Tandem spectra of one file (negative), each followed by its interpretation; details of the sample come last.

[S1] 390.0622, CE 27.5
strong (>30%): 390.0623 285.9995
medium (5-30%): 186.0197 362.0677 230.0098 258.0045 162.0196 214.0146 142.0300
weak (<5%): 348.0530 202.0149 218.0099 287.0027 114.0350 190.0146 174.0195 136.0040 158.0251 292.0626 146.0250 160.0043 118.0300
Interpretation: Tentative composition C21H12NO7-.
Peaks: m/z 390.0623 C21H12NO7- precursor; m/z 362.0677 C20H12NO6-; m/z 348.0530 C19H10NO6-; m/z 292.0626 C17H10NO4-; m/z 118.0300 C7H4NO-

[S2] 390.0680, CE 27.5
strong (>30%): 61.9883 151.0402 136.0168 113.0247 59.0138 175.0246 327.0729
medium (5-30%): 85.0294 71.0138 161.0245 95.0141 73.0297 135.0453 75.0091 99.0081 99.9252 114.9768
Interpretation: Formula only (level 4): ion C14H16NO12-; adduct uncertain.
Peaks: m/z 175.0246 C6H7O6-; m/z 161.0245 C9H5O3-; m/z 151.0402 C8H7O3-; m/z 136.0168 C7H4O3-•; m/z 135.0453 C8H7O2-; m/z 113.0247 C5H5O3-; m/z 99.0081 C4H3O3-; m/z 95.0141 C5H3O2-; m/z 85.0294 C4H5O2-; m/z 75.0091 C2H3O3-; m/z 73.0297 C3H5O2-; m/z 71.0138 C3H3O2-; m/z 59.0138 C2H3O2-

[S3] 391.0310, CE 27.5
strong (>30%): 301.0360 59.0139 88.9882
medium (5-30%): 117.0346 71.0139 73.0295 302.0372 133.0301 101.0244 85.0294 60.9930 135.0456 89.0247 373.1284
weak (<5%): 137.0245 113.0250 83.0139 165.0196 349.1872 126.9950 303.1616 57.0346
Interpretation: Tentative composition C17H11O11-.
Peaks: m/z 301.0360 C15H9O7-; m/z 165.0196 C8H5O4-; m/z 137.0245 C7H5O3-; m/z 133.0301 C8H5O2-; m/z 117.0346 C8H5O-; m/z 113.0250 C5H5O3-; m/z 88.9882 C2HO4-; m/z 83.0139 C4H3O2-; m/z 71.0139 C3H3O2-; m/z 60.9930 CHO3-; m/z 59.0139 C2H3O2-

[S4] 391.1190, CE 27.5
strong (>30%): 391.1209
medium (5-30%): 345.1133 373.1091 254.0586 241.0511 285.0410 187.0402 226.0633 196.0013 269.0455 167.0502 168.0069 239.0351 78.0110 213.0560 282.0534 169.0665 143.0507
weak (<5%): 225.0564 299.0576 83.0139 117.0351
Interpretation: Composition C23H19O6-; not identified further.
Peaks: m/z 391.1209 C23H19O6- precursor; m/z 373.1091 C23H17O5-; m/z 345.1133 C22H17O4-; m/z 285.0410 C15H9O6-; m/z 282.0534 C16H10O5-•; m/z 269.0455 C15H9O5-; m/z 254.0586 C15H10O4-•; m/z 241.0511 C14H9O4-; m/z 226.0633 C14H10O3-•; m/z 225.0564 C14H9O3-; m/z 213.0560 C13H9O3-; m/z 187.0402 C11H7O3-; m/z 169.0665 C12H9O-; m/z 168.0069 C7H4O5-•; m/z 167.0502 C12H7O-; m/z 143.0507 C10H7O-; m/z 117.0351 C8H5O-; m/z 83.0139 C4H3O2-

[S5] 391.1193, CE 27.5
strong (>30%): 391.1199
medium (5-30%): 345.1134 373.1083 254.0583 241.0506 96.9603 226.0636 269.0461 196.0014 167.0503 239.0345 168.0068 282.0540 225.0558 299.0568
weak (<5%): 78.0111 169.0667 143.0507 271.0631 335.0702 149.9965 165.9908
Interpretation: Composition C23H19O6-; not identified further.
Peaks: m/z 391.1199 C23H19O6- precursor; m/z 373.1083 C23H17O5-; m/z 345.1134 C22H17O4-; m/z 299.0568 C16H11O6-; m/z 282.0540 C16H10O5-•; m/z 269.0461 C15H9O5-; m/z 254.0583 C15H10O4-•; m/z 241.0506 C14H9O4-; m/z 226.0636 C14H10O3-•; m/z 225.0558 C14H9O3-; m/z 169.0667 C12H9O-; m/z 168.0068 C7H4O5-•; m/z 167.0503 C12H7O-; m/z 143.0507 C10H7O-

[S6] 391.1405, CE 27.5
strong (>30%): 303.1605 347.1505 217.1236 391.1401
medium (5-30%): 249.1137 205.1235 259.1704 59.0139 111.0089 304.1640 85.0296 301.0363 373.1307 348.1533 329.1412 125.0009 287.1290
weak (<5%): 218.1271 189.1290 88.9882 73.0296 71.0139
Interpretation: C20H23O8-; most likely C20H24O8 as [M-H]-. No structure assigned.
Peaks: m/z 391.1401 C20H23O8- precursor; m/z 373.1307 C20H21O7-; m/z 347.1505 C19H23O6-; m/z 303.1605 C18H23O4-; m/z 287.1290 C17H19O4-; m/z 259.1704 C17H23O2-; m/z 249.1137 C14H17O4-; m/z 217.1236 C14H17O2-; m/z 205.1235 C13H17O2-; m/z 189.1290 C13H17O-; m/z 111.0089 C5H3O3-; m/z 88.9882 C2HO4-; m/z 85.0296 C4H5O2-; m/z 59.0139 C2H3O2-

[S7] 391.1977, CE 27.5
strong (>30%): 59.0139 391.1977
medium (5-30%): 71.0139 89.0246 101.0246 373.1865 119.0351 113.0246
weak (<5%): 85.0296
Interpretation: Composition C18H31O9-; not identified further.
Peaks: m/z 391.1977 C18H31O9- precursor; m/z 373.1865 C18H29O8-; m/z 119.0351 C4H7O4-; m/z 113.0246 C5H5O3-; m/z 101.0246 C4H5O3-; m/z 89.0246 C3H5O3-; m/z 71.0139 C3H3O2-; m/z 59.0139 C2H3O2-

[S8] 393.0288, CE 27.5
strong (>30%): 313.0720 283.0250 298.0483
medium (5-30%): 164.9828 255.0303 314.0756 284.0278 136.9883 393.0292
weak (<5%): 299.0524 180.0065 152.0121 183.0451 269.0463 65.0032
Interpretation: C17H13O9S-; most likely C17H14O9S as [M-H]-. No structure assigned.
Peaks: m/z 393.0292 C17H13O9S- precursor; m/z 313.0720 C17H13O6-; m/z 298.0483 C16H10O6-•

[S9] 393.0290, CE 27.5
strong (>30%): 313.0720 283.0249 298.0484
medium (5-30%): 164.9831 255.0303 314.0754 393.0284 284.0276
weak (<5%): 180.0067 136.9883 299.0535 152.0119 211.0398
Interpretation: C17H13O9S-; most likely C17H14O9S as [M-H]-. No structure assigned.
Peaks: m/z 393.0284 C17H13O9S- precursor; m/z 313.0720 C17H13O6-; m/z 298.0484 C16H10O6-•

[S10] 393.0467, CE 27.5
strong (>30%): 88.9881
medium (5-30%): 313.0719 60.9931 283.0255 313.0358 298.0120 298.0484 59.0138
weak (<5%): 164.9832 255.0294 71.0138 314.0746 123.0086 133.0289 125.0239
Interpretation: Tentative composition C17H13O11-.
Peaks: m/z 313.0358 C16H9O7-; m/z 88.9881 C2HO4-; m/z 60.9931 CHO3-; m/z 59.0138 C2H3O2-

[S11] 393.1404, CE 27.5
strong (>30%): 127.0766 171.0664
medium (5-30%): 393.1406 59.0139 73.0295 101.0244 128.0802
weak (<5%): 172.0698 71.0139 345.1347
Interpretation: Composition C16H25O11-; not identified further.
Peaks: m/z 393.1406 C16H25O11- precursor; m/z 171.0664 C8H11O4-; m/z 127.0766 C7H11O2-; m/z 101.0244 C4H5O3-; m/z 73.0295 C3H5O2-; m/z 59.0139 C2H3O2-

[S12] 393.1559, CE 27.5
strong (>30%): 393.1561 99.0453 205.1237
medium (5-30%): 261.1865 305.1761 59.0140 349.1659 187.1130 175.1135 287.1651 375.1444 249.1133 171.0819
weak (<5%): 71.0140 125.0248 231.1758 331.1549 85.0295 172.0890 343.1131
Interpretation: C20H25O8-; most likely C20H26O8 as [M-H]-. No structure assigned.
Peaks: m/z 393.1561 C20H25O8- precursor; m/z 375.1444 C20H23O7-; m/z 349.1659 C19H25O6-; m/z 331.1549 C19H23O5-; m/z 305.1761 C18H25O4-; m/z 287.1651 C18H23O3-; m/z 261.1865 C17H25O2-; m/z 249.1133 C14H17O4-; m/z 231.1758 C16H23O-; m/z 205.1237 C13H17O2-; m/z 187.1130 C13H15O-; m/z 175.1135 C12H15O-; m/z 171.0819 C12H11O-; m/z 125.0248 C6H5O3-; m/z 99.0453 C5H7O2-; m/z 85.0295 C4H5O2-; m/z 71.0140 C3H3O2-; m/z 59.0140 C2H3O2-
Possible structures for C20H26O8 [M-H]- (probability): 0.20 C=C1CC2OC(=O)C(C)C2C(CC(=O)O)(C(=O)OC)C1CCC(C)=CC(=O)O; 0.04 CC1CC(=O)C(O)C2(C)C1CC1OC(=O)C(C)C(CC(=O)O)C13COC(=O)C23 (in silico); 0.76 none of these

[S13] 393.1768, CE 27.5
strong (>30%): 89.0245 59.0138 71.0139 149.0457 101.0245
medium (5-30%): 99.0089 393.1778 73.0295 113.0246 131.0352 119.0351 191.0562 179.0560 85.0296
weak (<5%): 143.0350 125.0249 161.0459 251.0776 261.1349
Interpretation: Composition C17H29O10-; not identified further.
Peaks: m/z 393.1778 C17H29O10- precursor; m/z 191.0562 C7H11O6-; m/z 179.0560 C6H11O6-; m/z 149.0457 C5H9O5-; m/z 143.0350 C6H7O4-; m/z 131.0352 C5H7O4-; m/z 119.0351 C4H7O4-; m/z 113.0246 C5H5O3-; m/z 101.0245 C4H5O3-; m/z 99.0089 C4H3O3-; m/z 89.0245 C3H5O3-; m/z 85.0296 C4H5O2-; m/z 73.0295 C3H5O2-; m/z 71.0139 C3H3O2-; m/z 59.0138 C2H3O2-

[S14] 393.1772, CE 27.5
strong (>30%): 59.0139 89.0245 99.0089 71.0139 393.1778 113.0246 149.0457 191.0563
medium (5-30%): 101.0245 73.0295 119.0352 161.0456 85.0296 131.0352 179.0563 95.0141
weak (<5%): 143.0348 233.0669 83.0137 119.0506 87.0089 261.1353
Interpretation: Composition C17H29O10-; not identified further. Likely class: Fatty Acyls.
Peaks: m/z 393.1778 C17H29O10- precursor; m/z 233.0669 C9H13O7-; m/z 191.0563 C7H11O6-; m/z 179.0563 C6H11O6-; m/z 161.0456 C6H9O5-; m/z 149.0457 C5H9O5-; m/z 143.0348 C6H7O4-; m/z 131.0352 C5H7O4-; m/z 119.0352 C4H7O4-; m/z 113.0246 C5H5O3-; m/z 101.0245 C4H5O3-; m/z 99.0089 C4H3O3-; m/z 95.0141 C5H3O2-; m/z 89.0245 C3H5O3-; m/z 85.0296 C4H5O2-; m/z 73.0295 C3H5O2-; m/z 71.0139 C3H3O2-; m/z 59.0139 C2H3O2-

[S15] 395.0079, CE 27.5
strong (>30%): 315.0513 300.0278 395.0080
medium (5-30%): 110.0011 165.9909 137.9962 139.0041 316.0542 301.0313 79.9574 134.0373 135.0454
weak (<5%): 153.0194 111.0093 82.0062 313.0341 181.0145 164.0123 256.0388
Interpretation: C16H11O10S-; most likely C16H12O10S as [M-H]-. No structure assigned.
Peaks: m/z 395.0080 C16H11O10S- precursor; m/z 315.0513 C16H11O7-; m/z 300.0278 C15H8O7-•; m/z 153.0194 C7H5O4-; m/z 135.0454 C8H7O2-; m/z 111.0093 C5H3O3-

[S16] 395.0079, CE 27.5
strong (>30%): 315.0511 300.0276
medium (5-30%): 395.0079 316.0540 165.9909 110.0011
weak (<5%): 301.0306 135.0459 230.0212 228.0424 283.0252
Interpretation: C16H11O10S-; most likely C16H12O10S as [M-H]-. No structure assigned.
Peaks: m/z 395.0079 C16H11O10S- precursor; m/z 315.0511 C16H11O7-; m/z 300.0276 C15H8O7-•

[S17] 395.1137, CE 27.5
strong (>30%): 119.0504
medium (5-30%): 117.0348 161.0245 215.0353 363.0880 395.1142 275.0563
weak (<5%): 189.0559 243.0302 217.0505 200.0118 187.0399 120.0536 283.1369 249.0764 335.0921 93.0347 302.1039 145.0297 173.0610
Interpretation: C22H19O7-; most likely C22H20O7 as [M-H]-. No structure assigned.
Peaks: m/z 395.1142 C22H19O7- precursor; m/z 363.0880 C21H15O6-; m/z 275.0563 C14H11O6-; m/z 243.0302 C13H7O5-; m/z 217.0505 C12H9O4-; m/z 215.0353 C12H7O4-; m/z 189.0559 C11H9O3-; m/z 187.0399 C11H7O3-; m/z 161.0245 C9H5O3-; m/z 119.0504 C8H7O-; m/z 117.0348 C8H5O-

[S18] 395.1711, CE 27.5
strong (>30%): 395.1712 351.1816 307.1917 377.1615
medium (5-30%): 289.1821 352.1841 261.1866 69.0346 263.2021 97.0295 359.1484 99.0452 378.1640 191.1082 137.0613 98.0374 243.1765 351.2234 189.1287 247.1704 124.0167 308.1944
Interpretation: C20H27O8-; most likely C20H28O8 as [M-H]-. No structure assigned.
Peaks: m/z 395.1712 C20H27O8- precursor; m/z 377.1615 C20H25O7-; m/z 351.1816 C19H27O6-; m/z 307.1917 C18H27O4-; m/z 289.1821 C18H25O3-; m/z 263.2021 C17H27O2-; m/z 261.1866 C17H25O2-; m/z 247.1704 C16H23O2-; m/z 243.1765 C17H23O-; m/z 191.1082 C12H15O2-; m/z 189.1287 C13H17O-; m/z 137.0613 C8H9O2-; m/z 99.0452 C5H7O2-; m/z 97.0295 C5H5O2-; m/z 69.0346 C4H5O-

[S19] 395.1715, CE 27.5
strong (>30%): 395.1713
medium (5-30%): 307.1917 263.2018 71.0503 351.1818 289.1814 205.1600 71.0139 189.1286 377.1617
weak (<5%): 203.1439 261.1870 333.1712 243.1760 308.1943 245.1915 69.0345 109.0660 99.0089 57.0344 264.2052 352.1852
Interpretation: C20H27O8-; most likely C20H28O8 as [M-H]-. No structure assigned.
Peaks: m/z 395.1713 C20H27O8- precursor; m/z 377.1617 C20H25O7-; m/z 351.1818 C19H27O6-; m/z 333.1712 C19H25O5-; m/z 307.1917 C18H27O4-; m/z 289.1814 C18H25O3-; m/z 263.2018 C17H27O2-; m/z 261.1870 C17H25O2-; m/z 245.1915 C17H25O-; m/z 243.1760 C17H23O-; m/z 205.1600 C14H21O-; m/z 203.1439 C14H19O-; m/z 189.1286 C13H17O-; m/z 109.0660 C7H9O-; m/z 99.0089 C4H3O3-; m/z 71.0503 C4H7O-; m/z 71.0139 C3H3O2-; m/z 69.0345 C4H5O-; m/z 57.0344 C3H5O-
Possible structures for C20H28O8 [M-H]- (probability): 0.04 CC1CC23CC1C(O)CC2C1(C(=O)O)CCC(O)C(C)(C(=O)O)C1C3C(=O)O; 0.04 CC1(O)CC23CC1CCC2C1(C(=O)O)CCC(O)C(C)(C(=O)O)C1C3C(=O)O; 0.03 3,7-dibutylcycloocta-1,5-diene-1,2,5,6-tetracarboxylic acid, CCCCC1CC(C(=O)O)=C(C(=O)O)C(CCCC)CC(C(=O)O)=C1C(=O)O; 0.89 none of these

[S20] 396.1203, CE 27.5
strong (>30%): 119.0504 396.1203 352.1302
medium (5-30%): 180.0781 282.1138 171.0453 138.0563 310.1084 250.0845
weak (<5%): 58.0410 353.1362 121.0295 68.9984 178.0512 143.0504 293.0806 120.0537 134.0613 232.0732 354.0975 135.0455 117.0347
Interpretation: C20H18N3O6-; most likely C20H19N3O6 as [M-H]-. No structure assigned.
Peaks: m/z 396.1203 C20H18N3O6- precursor; m/z 352.1302 C19H18N3O4-; m/z 310.1084 C18H16NO4-; m/z 282.1138 C17H16NO3-; m/z 250.0845 C11H12N3O4-; m/z 180.0781 C8H10N3O2-; m/z 178.0512 C9H8NO3-; m/z 171.0453 C11H7O2-; m/z 143.0504 C10H7O-; m/z 138.0563 C7H8NO2-; m/z 121.0295 C7H5O2-; m/z 119.0504 C8H7O-; m/z 68.9984 C3HO2-

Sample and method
Species named by the depositors: Scutellaria barbata
Instrument: Q Exactive
Dataset: Reference metabolome of Scutellaria barbata, several tissues, redundant spectra removed
